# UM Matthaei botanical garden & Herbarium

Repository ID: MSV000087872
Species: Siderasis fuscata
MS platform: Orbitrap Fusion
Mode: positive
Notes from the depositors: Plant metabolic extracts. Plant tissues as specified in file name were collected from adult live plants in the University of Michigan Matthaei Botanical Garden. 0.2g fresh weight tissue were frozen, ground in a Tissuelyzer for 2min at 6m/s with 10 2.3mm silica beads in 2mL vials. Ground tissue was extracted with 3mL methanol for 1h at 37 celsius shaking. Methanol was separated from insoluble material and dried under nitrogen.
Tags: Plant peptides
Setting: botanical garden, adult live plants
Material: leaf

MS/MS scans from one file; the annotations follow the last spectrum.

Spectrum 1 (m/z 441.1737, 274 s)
strong (>30%): 287.037 [C9H12NaO9+] 289.053 [C9H14NaO9+] 441.172 [C19H30NaO10+ precursor]
medium (5-30%): 193.119 [C10H18NaO2+] 243.047 [C8H12NaO7+] 245.063 [C8H14NaO7+] 397.182 [C18H30NaO8+ (CO2 lost)]
Spectrum 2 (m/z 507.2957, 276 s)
strong (>30%): 169.086 [C9H13O3+] 173.096 [C12H13O+] 249.148 [C15H21O3+] 283.169 [C19H23O2+] 303.195 [C19H27O3+] 329.211 [C21H29O3+] 435.252 [C28H35O4+ (H8O4 lost)] 453.263 [C28H37O5+ (3 H2O lost)] 471.274 [C28H39O6+ (2 H2O lost)]
medium (5-30%): 143.070 [C7H11O3+] 171.102 191.107 [C12H15O2+] 209.117 [C12H17O3+] 231.138 [C15H19O2+] 265.158 [C19H21O+] 285.184 [C19H25O2+] 301.178 489.284 [C28H41O7+ (H2O lost)]
Spectrum 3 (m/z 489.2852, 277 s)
strong (>30%): 283.169 [C19H23O2+] 301.179 [C19H25O3+] 453.263 [C28H37O5+ (2 H2O lost)] 471.274 [C28H39O6+ (H2O lost)] 489.284 [C28H41O7+ precursor]
medium (5-30%): 143.070 [C7H11O3+] 169.086 [C9H13O3+] 171.102 173.096 [C12H13O+] 225.127 [C16H17O+] 265.158 [C19H21O+] 281.154 [C19H21O2+] 303.196 [C19H27O3+] 311.200 [C21H27O2+] 329.211 [C21H29O3+] 395.221 [C25H31O4+ (C3H10O3 lost)] 417.242 435.253 [C28H35O4+ (3 H2O lost)]
Spectrum 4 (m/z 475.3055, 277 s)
strong (>30%): 83.086 [C6H11+] 111.081 [C7H11O+] 179.143 [C12H19O+] 299.164 [C19H23O3+] 327.195 [C21H27O3+] 345.206 [C21H29O4+] 355.189 373.201 [C22H29O5+] 387.217 [C23H31O5+ (C5H12O lost)] 439.283 [C28H39O4+ (2 H2O lost)] 457.295 [C28H41O5+ (H2O lost)] 475.305 [C28H43O6+ precursor]
medium (5-30%): 113.096 [C7H13O+] 189.090 [C12H13O2+] 281.153 309.185 317.174 [C19H25O4+] 369.205
Spectrum 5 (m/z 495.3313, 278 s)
strong (>30%): 179.143 [C12H19O+] 219.138 [C14H19O2+] 329.211 357.206 371.221 441.300 [C28H41O4+ (3 H2O lost)] 459.310 [C28H43O5+ (2 H2O lost)]
medium (5-30%): 83.086 [C6H11+] 95.050 [C6H7O+] 95.086 [C7H11+] 111.081 [C7H11O+] 113.096 [C7H13O+] 139.112 [C9H15O+] 145.101 [C11H13+] 301.180 303.196 [C19H27O3+] 311.200 339.195
Spectrum 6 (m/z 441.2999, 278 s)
strong (>30%): 301.180 [C19H25O3+] 311.200 [C21H27O2+] 329.211 [C21H29O3+] 423.289 [C28H39O3+ (H2O lost)] 441.299 [C28H41O4+ precursor]
medium (5-30%): 83.086 [C6H11+] 111.081 [C7H11O+] 113.096 [C7H13O+] 141.127 [C9H17O+] 173.132 [C13H17+] 283.169 [C19H23O2+] 293.190 [C21H25O+] 299.163 [C19H23O3+] 331.227 [C21H31O3+] 339.195 [C22H27O3+] 353.211 [C23H29O3+ (C5H12O lost)] 357.206 [C22H29O4+ (C6H12 lost)] 371.222 [C23H31O4+ (C5H10 lost)]
Spectrum 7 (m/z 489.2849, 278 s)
strong (>30%): 283.169 [C19H23O2+] 301.179 [C19H25O3+] 453.263 [C28H37O5+ (2 H2O lost)] 471.273 [C28H39O6+ (H2O lost)] 489.287 [C28H41O7+ precursor]
medium (5-30%): 93.028 123.082 143.070 [C7H11O3+] 169.086 173.096 [C12H13O+] 209.117 265.159 [C19H21O+] 281.154 [C19H21O2+] 302.188 303.196 329.211 [C21H29O3+] 395.221 435.252 [C28H35O4+ (3 H2O lost)]
Spectrum 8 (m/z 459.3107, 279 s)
strong (>30%): 179.143 [C12H19O+] 301.180 [C19H25O3+] 329.211 [C21H29O3+] 347.221 [C21H31O4+] 357.206 [C22H29O4+] 371.221 [C23H31O4+ (C5H12O lost)] 441.300 [C28H41O4+ (H2O lost)] 459.310 [C28H43O5+ precursor]
medium (5-30%): 95.086 [C7H11+] 111.081 [C7H11O+] 113.096 [C7H13O+] 141.127 [C9H17O+] 219.137 283.169 [C19H23O2+] 293.190 311.200 [C21H27O2+] 339.195 375.216
Spectrum 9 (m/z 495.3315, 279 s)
strong (>30%): 179.143 [C12H19O+] 219.138 [C14H19O2+] 329.211 357.206 371.221 441.300 [C28H41O4+ (3 H2O lost)] 459.310 [C28H43O5+ (2 H2O lost)]
medium (5-30%): 83.086 [C6H11+] 95.086 [C7H11+] 111.081 [C7H11O+] 113.096 [C7H13O+] 121.102 [C9H13+] 139.112 [C9H15O+] 145.101 [C11H13+] 303.197 [C19H27O3+] 311.200 339.195 375.217
Spectrum 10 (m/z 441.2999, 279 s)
strong (>30%): 111.081 [C7H11O+] 173.132 [C13H17+] 301.180 [C19H25O3+] 311.200 [C21H27O2+] 329.211 [C21H29O3+] 353.211 [C23H29O3+ (C5H12O lost)] 423.289 [C28H39O3+ (H2O lost)] 441.300 [C28H41O4+ precursor]
medium (5-30%): 83.086 [C6H11+] 113.096 [C7H13O+] 141.127 [C9H17O+] 265.158 [C19H21O+] 283.169 [C19H23O2+] 293.189 [C21H25O+] 299.164 [C19H23O3+] 331.226 [C21H31O3+] 339.195 [C22H27O3+] 371.221 [C23H31O4+ (C5H10 lost)]
Spectrum 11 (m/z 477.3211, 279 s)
strong (>30%): 301.180 [C19H25O3+]
medium (5-30%): 95.086 [C7H11+] 113.096 [C7H13O+] 121.101 [C9H13+] 139.112 [C9H15O+] 157.122 [C9H17O2+] 283.169 299.164 303.195 [C19H27O3+] 329.211 [C21H29O3+] 353.212 357.206 423.288 [C28H39O3+ (3 H2O lost)] 441.300 [C28H41O4+ (2 H2O lost)] 459.308
weak (<5%): 141.128 [C9H17O+] 311.201 477.321 [C28H45O6+ precursor]
Spectrum 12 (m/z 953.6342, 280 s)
strong (>30%): 301.180 [C19H25O3+] 441.299 [C28H41O4+] 477.320 [C28H45O6+]
medium (5-30%): 95.086 [C7H11+] 113.097 [C7H13O+] 139.112 [C9H15O+] 157.122 [C9H17O2+] 283.169 [C19H23O2+] 299.164 [C19H23O3+] 303.195 [C19H27O3+] 329.211 [C21H29O3+] 353.212 [C23H29O3+] 423.290 [C28H39O3+] 459.309 [C28H43O5+]
Spectrum 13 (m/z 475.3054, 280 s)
strong (>30%): 301.180 [C19H25O3+] 327.195 [C21H27O3+] 363.216 [C21H31O5+] 457.295 [C28H41O5+ (H2O lost)] 475.305 [C28H43O6+ precursor]
medium (5-30%): 111.081 [C7H11O+] 113.096 [C7H13O+] 245.153 [C16H21O2+] 247.132 [C15H19O3+] 249.147 299.201 [C20H27O2+] 309.184 329.209 345.206 [C21H29O4+] 421.274 [C28H37O3+ (3 H2O lost)] 439.284 [C28H39O4+ (2 H2O lost)]
weak (<5%): 209.154 [C13H21O2+] 299.164 [C19H23O3+]
Spectrum 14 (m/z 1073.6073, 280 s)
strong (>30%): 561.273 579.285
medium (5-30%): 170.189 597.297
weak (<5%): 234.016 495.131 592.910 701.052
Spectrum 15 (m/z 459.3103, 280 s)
strong (>30%): 301.179 [C19H25O3+] 329.210 [C21H29O3+] 371.221 [C23H31O4+ (C5H12O lost)] 441.299 [C28H41O4+ (H2O lost)] 459.310 [C28H43O5+ precursor]
medium (5-30%): 111.081 [C7H11O+] 113.096 [C7H13O+] 179.143 [C12H19O+] 219.138 [C14H19O2+] 249.147 293.190 301.211 311.200 [C21H27O2+] 331.226 [C21H31O3+] 339.195 347.221 [C21H31O4+] 357.207 [C22H29O4+] 375.219 [C22H31O5+ (C6H12 lost)]
Spectrum 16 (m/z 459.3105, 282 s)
strong (>30%): 301.180 [C19H25O3+] 329.212 [C21H29O3+] 371.221 [C23H31O4+ (C5H12O lost)] 441.300 [C28H41O4+ (H2O lost)] 459.310 [C28H43O5+ precursor]
medium (5-30%): 83.086 [C6H11+] 111.081 [C7H11O+] 113.096 [C7H13O+] 139.112 [C9H15O+] 179.143 [C12H19O+] 249.148 [C15H21O3+] 283.170 [C19H23O2+] 293.190 311.200 [C21H27O2+] 331.226 [C21H31O3+] 347.221 [C21H31O4+] 357.205 [C22H29O4+] 423.289 [C28H39O3+ (2 H2O lost)]
Spectrum 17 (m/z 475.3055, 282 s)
strong (>30%): 309.184 327.195 [C21H27O3+] 363.215 457.295 [C28H41O5+ (H2O lost)] 475.306 [C28H43O6+ precursor]
medium (5-30%): 111.081 [C7H11O+] 113.096 [C7H13O+] 166.825 229.122 [C15H17O2+] 247.132 256.262 299.200 [C20H27O2+] 345.207 [C21H29O4+] 389.937 439.281
Spectrum 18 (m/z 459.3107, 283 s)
strong (>30%): 249.148 [C15H21O3+] 301.179 [C19H25O3+] 441.300 [C28H41O4+ (H2O lost)] 459.311 [C28H43O5+ precursor]
medium (5-30%): 83.086 [C6H11+] 87.081 111.081 [C7H11O+] 113.096 [C7H13O+] 129.091 179.144 [C12H19O+] 211.168 231.138 311.201 313.217 [C21H29O2+] 329.210 [C21H29O3+] 331.227 [C21H31O3+] 371.222 [C23H31O4+ (C5H12O lost)] 423.290 [C28H39O3+ (2 H2O lost)]
Spectrum 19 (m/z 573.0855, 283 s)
strong (>30%): 325.032 [C15H10NaO7+] 573.086 [C24H22NaO15+ precursor]
medium (5-30%): 227.053 [C8H12NaO6+] 271.042 [C9H12NaO8+] 324.026 487.086 [C21H20NaO12+ (C3H2O3 lost)] 529.094 [C23H22NaO13+ (CO2 lost)]
weak (<5%): 108.094 154.848 167.936 216.049 241.940 411.233
Spectrum 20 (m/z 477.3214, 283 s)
strong (>30%): 249.148 [C15H21O3+] 441.300 [C28H41O4+ (2 H2O lost)] 459.310 [C28H43O5+ (H2O lost)]
medium (5-30%): 113.096 [C7H13O+] 139.112 [C9H15O+] 157.123 [C9H17O2+] 193.160 [C13H21O+] 211.169 [C13H23O2+] 231.138 [C15H19O2+] 301.179 [C19H25O3+] 303.197 [C19H27O3+] 329.211 [C21H29O3+] 331.227 [C21H31O3+] 423.289 [C28H39O3+ (3 H2O lost)] 477.322 [C28H45O6+ precursor]
weak (<5%): 83.086 [C6H11+] 175.148 [C13H19+] 371.221

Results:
1 (441.1737): Ion C19H30NaO10+, likely [M+Na]+ of C19H30O10; structure open. (p = 0.99)
2 (507.2957): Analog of Cyasterone (CC1OC(=O)C(C)C1CC(O)C(C)(O)C1CCC2(O)C3=CC(=O)C4CC(O)C(O)CC4(C)C3CCC12C); mass difference -14.0157, -CH2. Likely C28H42O8, observed as [M+H]+. The link is tentative.
3 (489.2852): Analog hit: Cyasterone | CC1OC(=O)C(C)C1CC(O)C(C)(O)C1CCC2(O)C3=CC(=O)C4CC(O)C(O)CC4(C)C3CCC12C | [M+H-H2O]+ | delta -14.0157 | -CH2. Ion formula C28H41O7+. The scaffold is a hypothesis. May be an in-source fragment of 2.
4 (475.3055): Ion formula C28H43O6+; adduct and structure open. Likely class: Steroids and steroid derivatives.
5 (495.3313): Level 2: C28H46O7 | [M+H]+ | CC(CC(O)C(C)(O)C1CCC2(O)C3=C(CCC12C)C1(C)CC(O)C(O)CC1C(=O)C3)C(C)(C)O The isomer Panuosterone (CC(C)C(C)(O)CC(O)C(C)(O)C1CCC2(O)C3=CC(=O)C4CC(O)C(O)CC4(C)C3CCC12C) fits about as well.
6 (441.2999): Ion formula C28H41O4+; adduct and structure open. (p = 0.97)
7 (489.2849): Level 3: related to the [M+H-H2O]+ ion of Cyasterone, CC1OC(=O)C(C)C1CC(O)C(C)(O)C1CCC2(O)C3=CC(=O)C4CC(O)C(O)CC4(C)C3CCC12C, with -CH2 (-14.0157 Da). Ion formula C28H41O7+. Treat the relationship as a lead only. Co-elutes with 2, which gives this ion as a fragment: possibly formed in the source.
8 (459.3107): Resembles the [M+H-2H2O]+ spectrum of Ecdysterone (CC(C)(O)CCC(O)C(C)(O)C1CCC2(O)C3=CC(=O)C4CC(O)C(O)CC4(C)C3CCC12C, m/z 445.2949); the precursor differs by +CH2. Ion formula C28H43O5+. The scaffold is a hypothesis. Co-elutes with 5, which gives this ion as a fragment: possibly formed in the source.
9 (495.3315): C28H46O7, [M+H]+, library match (level 2). SMILES CC(CC(O)C(C)(O)C1CCC2(O)C3=C(CCC12C)C1(C)CC(O)C(O)CC1C(=O)C3)C(C)(C)O Could also be Panuosterone (CC(C)C(C)(O)CC(O)C(C)(O)C1CCC2(O)C3=CC(=O)C4CC(O)C(O)CC4(C)C3CCC12C).
10 (441.2999): Ion formula C28H41O4+; adduct and structure open. (p = 0.97)
11 (477.3211): Ion formula C28H45O6+; adduct and structure open. Likely class: Steroids and steroid derivatives.
12 (953.6342): Ion formula C56H89O12+; adduct and structure open. Likely class: Steroids and steroid derivatives. (p = 0.95)
13 (475.3054): Ion formula C28H43O6+; adduct and structure open. Likely class: Steroids and steroid derivatives. (p = 0.99)
14 (1073.6073): Unassigned.
15 (459.3103): Ion formula C28H43O5+; adduct and structure open.
16 (459.3105): Ion formula C28H43O5+; adduct and structure open. Likely class: Steroids and steroid derivatives.
17 (475.3055): Ion formula C28H43O6+; adduct and structure open. Likely class: Steroids and steroid derivatives.
18 (459.3107): Level 3: related to the [M+H-2H2O]+ ion of Ecdysterone, CC(C)(O)CCC(O)C(C)(O)C1CCC2(O)C3=C(CCC12C)C1(C)CC(O)C(O)CC1C(=O)C3, with +CH2 (+14.0157 Da). Ion formula C28H43O5+. The scaffold is a hypothesis. May be an in-source fragment of 20.
19 (573.0855): C24H22O15, [M+Na]+: Quercetin 3-O-malonylglucoside or an isomer (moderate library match). O=C(O)CC(=O)OCC1OC(Oc2c(-c3ccc(O)c(O)c3)oc3cc(O)cc(O)c3c2=O)C(O)C(O)C1O
20 (477.3214): Ion formula C28H45O6+; adduct and structure open. Likely class: Steroids and steroid derivatives.
